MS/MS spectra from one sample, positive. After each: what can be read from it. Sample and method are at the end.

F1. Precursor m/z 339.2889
55.055 11 [C4H7+], 57.071 14 [C4H9+],
67.055 12 [C5H7+], 69.071 80 [C5H9+],
71.086 9 [C5H11+], 81.070 33 [C6H9+],
83.086 45 [C6H11+], 92.023 12,
93.070 7 [C7H9+], 95.086 60 [C7H11+],
97.102 38 [C7H13+], 107.050 8 [C7H7O+],
107.085 10 [C8H11+], 109.102 100 [C8H13+],
111.081 12 [C7H11O+], 111.117 23 [C8H15+],
119.085 7 [C9H11+], 121.101 32 [C9H13+],
123.117 41 [C9H15+], 135.117 12 [C10H15+],
137.096 35 [C9H13O+], 137.132 13 [C10H17+],
149.059 13, 149.133 29 [C11H17+],
151.148 50 [C11H19+], 191.181 12 [C14H23+],
321.279 76 [C21H37O2+ (H2O lost)], 339.289 83 [precursor]
Annotation?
Composition C21H39O3+; not identified further. Estimated probability 0.99. Observed at 3.1 min.

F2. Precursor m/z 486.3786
54.042 4, 57.071 17 [C4H9+],
71.086 40 [C5H11+], 85.102 30 [C6H13+],
87.045 5 [C4H7O2+], 89.060 86,
91.055 4 [C7H7+], 92.021 19,
93.070 10 [C7H9+], 119.086 5 [C9H11+],
121.065 46 [C8H9O+], 133.086 48,
147.080 5 [C10H11O+], 165.090 21,
177.112 12, 209.117 6,
247.205 6, 291.231 18,
315.180 18 [C16H27O6+], 359.206 27,
360.209 14, 441.321 22 [C25H45O6+ (C2H7N lost)],
486.380 100 [precursor]
Identity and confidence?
C27H52NO6+; most likely C27H48O6 as [M+NH4]+. No structure assigned. Estimated probability 0.93. Observed at 3.5 min.

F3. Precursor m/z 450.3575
50.040 4, 59.061 9,
60.082 21 [C3H10N+], 67.055 17 [C5H7+],
69.070 5 [C5H9+], 81.070 20 [C6H9+],
83.050 4 [C5H7O+], 83.086 4 [C6H11+],
85.029 92 [C4H5O2+], 95.086 21 [C7H11+],
109.101 7 [C8H13+], 256.299 12,
321.028 10, 377.091 18,
433.153 10, 450.357 100 [precursor]
What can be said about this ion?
Composition C27H48NO4+; not identified further. Class: Fatty Acyls. Estimated probability 1.00. Observed at 3.5 min.

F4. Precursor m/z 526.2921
62.061 55 [C2H8NO+], 67.055 25 [C5H7+],
79.055 26 [C6H7+], 81.070 19 [C6H9+],
86.097 5, 91.055 24 [C7H7+],
93.070 27 [C7H9+], 95.086 14 [C7H11+],
98.985 16 [H4O4P+], 105.070 19 [C8H9+],
107.086 14 [C8H11+], 117.070 9 [C9H9+],
119.086 13 [C9H11+], 129.070 8 [C10H9+],
131.086 14 [C10H11+], 133.101 10 [C10H13+],
143.085 5 [C11H11+], 145.101 7 [C11H13+],
147.117 5 [C11H15+], 155.010 7 [C3H8O5P+],
157.101 6 [C12H13+], 159.117 6 [C12H15+],
311.237 5 [C22H31O+], 354.278 9,
385.273 100, 386.278 10,
508.282 33 [C27H43NO6P+ (H2O lost)], 526.288 41 [precursor]
What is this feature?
[M+H]+ of LPE 22:6, C27H44NO7P (rule-based lipid annotation). Observed at 3.1 min.

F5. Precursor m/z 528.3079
67.055 18 [C5H7+], 69.071 4 [C5H9+],
79.055 13 [C6H7+], 81.070 17 [C6H9+],
91.055 13 [C7H7+], 93.070 16 [C7H9+],
95.086 13 [C7H11+], 105.070 10 [C8H9+],
107.086 7 [C8H11+], 109.101 5 [C8H13+],
117.070 4 [C9H9+], 119.086 8 [C9H11+],
121.101 5 [C9H13+], 131.086 5 [C10H11+],
133.101 4 [C10H13+], 387.289 100,
388.292 10
Best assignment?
[M+H]+ of LPE 22:5, C27H46NO7P (rule-based lipid annotation). The chain is known only by its carbons and double bonds. Observed at 3.3 min.

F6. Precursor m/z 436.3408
57.071 18 [C4H9+], 71.086 27 [C5H11+],
73.029 5 [C3H5O2+], 83.049 5 [C5H7O+],
89.060 6, 92.021 16,
98.984 4, 117.010 21,
120.049 4, 133.086 4,
149.023 100 [C8H5O3+], 165.031 20,
167.034 27 [C8H7O4+], 183.042 22,
229.002 26, 230.005 5,
320.840 4, 334.290 5,
376.259 19, 380.813 4
Identity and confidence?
C26H46NO4+; most likely C26H42O4 as [M+NH4]+. No structure assigned. Class: Benzene and substituted derivatives. Estimated probability 0.90. Observed at 3.4 min.

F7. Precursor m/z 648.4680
57.071 16 [C4H9+], 59.050 30 [C3H7O+],
71.086 24 [C5H11+], 85.102 21 [C6H13+],
87.045 21 [C4H7O2+], 89.060 100,
92.022 14, 104.108 10,
121.065 19 [C8H9O+], 131.071 4 [C6H11O3+],
133.086 48, 147.080 7 [C10H11O+],
165.091 5 [C10H13O2+], 177.112 7,
184.073 6, 195.037 4,
261.221 18 [C18H29O+], 305.248 15 [C20H33O2+],
631.444 33 [C34H63O10+ (NH3 lost)], 648.469 59 [precursor]
Best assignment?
Composition C34H66NO10+; not identified further. Class: Phenol ethers. Estimated probability 0.97. Observed at 3.6 min.

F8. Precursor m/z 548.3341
86.097 16 [C5H12N+], 89.060 7,
104.107 5 [C5H14NO+], 125.000 8 [C2H6O4P+],
133.086 5, 184.073 100 [C5H15NO4P+],
530.376 6, 548.334 13 [precursor]
Which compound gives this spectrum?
Composition C27H51NO8P+; not identified further. Estimated probability 0.94. Observed at 3.3 min.

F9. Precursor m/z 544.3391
60.082 9 [C3H10N+], 86.097 34 [C5H12N+],
104.107 83 [C5H14NO+], 125.000 15 [C2H6O4P+],
184.073 100 [C5H15NO4P+], 526.328 5,
544.339 41 [precursor]
Which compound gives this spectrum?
Level 3: LPC 20:4 | C28H50NO7P | [M+H]+. Double-bond position and branching are not determined. Observed at 3.2 min.

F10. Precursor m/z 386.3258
57.071 6 [C4H9+], 60.081 9 [C3H10N+],
85.029 100 [C4H5O2+], 99.044 12 [C5H7O2+],
327.254 5 [C19H35O4+ (C3H9N lost)], 386.325 59 [precursor]
Annotation?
acylcarnitine; CAR 15:0; C22H43NO4; [M+H]+. Observed at 3.1 min.

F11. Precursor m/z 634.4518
57.071 11 [C4H9+], 71.086 41 [C5H11+],
85.102 23 [C6H13+], 87.044 16 [C4H7O2+],
89.060 100 [C4H9O2+], 91.055 5 [C7H7+ benzyl/tropylium],
93.070 4 [C7H9+], 121.065 24 [C8H9O+],
131.070 6 [C6H11O3+], 133.086 51 [C6H13O3+],
147.080 10 [C10H11O+], 149.096 4 [C10H13O+],
165.091 11 [C10H13O2+], 177.112 16 [C8H17O4+],
247.205 24, 291.231 27,
335.256 7, 491.286 7 [C24H43O10+],
617.425 46, 618.429 7,
634.451 60 [precursor]
Best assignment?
Level 2: Nonoxynol-9 | C33H60O10 | [M+NH4]+ | CCCCCCCCCc1ccc(OCCOCCOCCOCCOCCOCCOCCOCCOCCO)cc1. Compound class: Benzenoids > Phenol ethers. Observed at 3.3 min.

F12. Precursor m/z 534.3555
60.082 10 [C3H10N+], 86.097 35 [C5H12N+],
104.107 38 [C5H14NO+], 119.086 8 [C9H11+],
139.015 30 [C3H8O4P+], 198.089 100 [C6H17NO4P+],
534.355 59 [precursor]
Annotation?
C27H53NO7P+; most likely C27H53NO7P as [M]+. No structure assigned. Class: Glycerophospholipids. Estimated probability 0.95. Observed at 3.5 min.
Possible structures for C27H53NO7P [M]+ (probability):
- CCCCCC=CCC=CCCCCCCCC(=O)OCC(O)COP(=O)(OC)OCC[N+](C)(C)C (in silico), p=0.16
- CCCCCC=CCC=CCCCCCCCC(=O)OC(CO)COP(=O)(OC)OCC[N+](C)(C)C (in silico), p=0.04
- something else, p=0.80

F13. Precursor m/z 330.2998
57.070 1 [C4H9+], 60.045 19 [C2H6NO+],
67.055 1 [C5H7+], 68.050 1 [C4H6N+],
69.034 1 [C4H5O+], 69.071 1 [C5H9+],
71.086 1 [C5H11+], 72.045 1 [C3H6NO+],
81.071 2 [C6H9+], 83.086 1 [C6H11+],
90.055 4 [C3H8NO2+], 92.022 3,
94.066 4 [C6H8N+], 95.086 3 [C7H11+],
98.985 1, 101.060 1 [C5H9O2+],
109.101 1 [C8H13+], 238.252 1,
250.253 8 [C17H32N+ (C2H8O3 lost)], 256.263 1,
262.253 6 [C18H32N+ (CH8O3 lost)], 280.263 6,
298.274 18 [C18H36NO2+ (CH4O lost)], 312.291 4 [C19H38NO2+ (H2O lost)],
330.300 100 [precursor]
Best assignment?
C19H40NO3+; most likely C19H39NO3 as [M+H]+. No structure assigned. Estimated probability 0.97. Observed at 3.1 min.

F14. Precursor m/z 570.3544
60.082 6 [C3H10N+], 86.097 26 [C5H12N+],
104.107 48 [C5H14NO+], 125.000 12 [C2H6O4P+],
184.073 100 [C5H15NO4P+], 570.355 30 [precursor]
Annotation?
LPC 22:5, C30H52NO7P, [M+H]+; lysophosphatidylcholine by its class-specific fragments. Observed at 3.2 min.

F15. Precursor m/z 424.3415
60.082 13 [C3H10N+], 69.071 7 [C5H9+],
83.086 4 [C6H11+], 85.029 100 [C4H5O2+],
424.341 74 [precursor]
What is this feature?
Composition C25H46NO4+; not identified further. Class: Fatty Acyls. Estimated probability 1.00. Observed at 3.2 min.

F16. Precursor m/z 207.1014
57.034 8 [C3H5O+], 84.960 14,
92.021 11, 107.086 31 [C8H11+],
133.065 100 [C9H9O+ (C3H6O2 lost)], 151.075 16 [C9H11O2+ (C3H4O lost)],
207.101 54 [precursor]
Identity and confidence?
Composition C12H15O3+; not identified further. Estimated probability 1.00. Observed at 3.5 min.

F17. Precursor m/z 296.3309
55.055 3 [C4H7+], 57.071 4 [C4H9+],
67.055 1 [C5H7+], 69.071 11 [C5H9+],
71.086 4 [C5H11+], 81.070 1 [C6H9+],
83.086 11 [C6H11+], 85.102 3 [C6H13+],
95.086 2 [C7H11+], 97.102 13 [C7H13+],
109.101 1 [C8H13+], 111.117 6 [C8H15+],
123.024 1, 123.117 1 [C9H15+],
125.132 1 [C9H17+], 149.132 1,
279.231 2, 296.331 100 [precursor]
Best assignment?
Composition C20H42N+; not identified further. Estimated probability 1.00. Observed at 3.5 min.

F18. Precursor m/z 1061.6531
86.097 18 [C5H12N+], 104.107 100 [C5H14NO+],
146.982 22 [C2H5NaO4P+], 337.274 6 [C21H37O3+],
483.248 69, 484.252 6,
542.321 54, 543.324 5,
1061.654 42 [precursor]
Annotation?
Composition C52H100N2NaO14P2+; not identified further. Class: Glycerophospholipids. Estimated probability 0.91. Observed at 3.2 min.

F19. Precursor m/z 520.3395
60.082 6 [C3H10N+], 86.097 23 [C5H12N+],
104.107 52 [C5H14NO+], 125.000 11 [C2H6O4P+],
184.073 100 [C5H15NO4P+], 502.329 5 [C26H49NO6P+ (H2O lost)],
520.340 43 [precursor]
Which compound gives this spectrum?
Fragments are those of a lysophosphatidylcholine. Mass fits LPC 18:2, C26H50NO7P, as [M+H]+. Observed at 3.2 min.

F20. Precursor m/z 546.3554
60.081 6 [C3H10N+], 86.097 22 [C5H12N+],
89.060 7, 104.107 38 [C5H14NO+],
125.000 12 [C2H6O4P+], 184.073 100 [C5H15NO4P+],
529.373 6, 546.351 23 [precursor]
What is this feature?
[M+H]+ of LPC 20:3, C28H52NO7P (rule-based lipid annotation). Observed at 3.5 min.

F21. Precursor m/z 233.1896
69.071 9 [C5H9+], 107.049 47 [C7H7O+],
121.065 6 [C8H9O+], 135.080 100 [C9H11O+ (C7H14 lost)],
149.096 16 [C10H13O+ (C6H12 lost)], 163.111 58 [C11H15O+ (C5H10 lost)],
177.127 7 [C12H17O+ (C4H8 lost)]
Annotation?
Composition C16H25O+; not identified further. Estimated probability 0.99. Observed at 3.2 min.

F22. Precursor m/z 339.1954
69.071 7 [C5H9+], 83.086 5 [C6H11+],
92.022 5, 107.049 10 [C7H7O+],
121.065 36 [C8H9O+], 135.081 13 [C9H11O+],
149.059 5 [C9H9O2+], 149.096 81 [C10H13O+],
161.096 22 [C11H13O+], 163.112 6 [C11H15O+],
189.128 18 [C13H17O+], 217.122 6 [C14H17O2+],
227.083 19, 283.146 24,
321.184 5, 339.195 100 [precursor]
Which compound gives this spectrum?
Composition C22H27O3+; not identified further. Estimated probability 0.99. Observed at 3.3 min.

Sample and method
Sample origin: Homo sapiens
Mass spectrometer: Q-Exactive MS
Study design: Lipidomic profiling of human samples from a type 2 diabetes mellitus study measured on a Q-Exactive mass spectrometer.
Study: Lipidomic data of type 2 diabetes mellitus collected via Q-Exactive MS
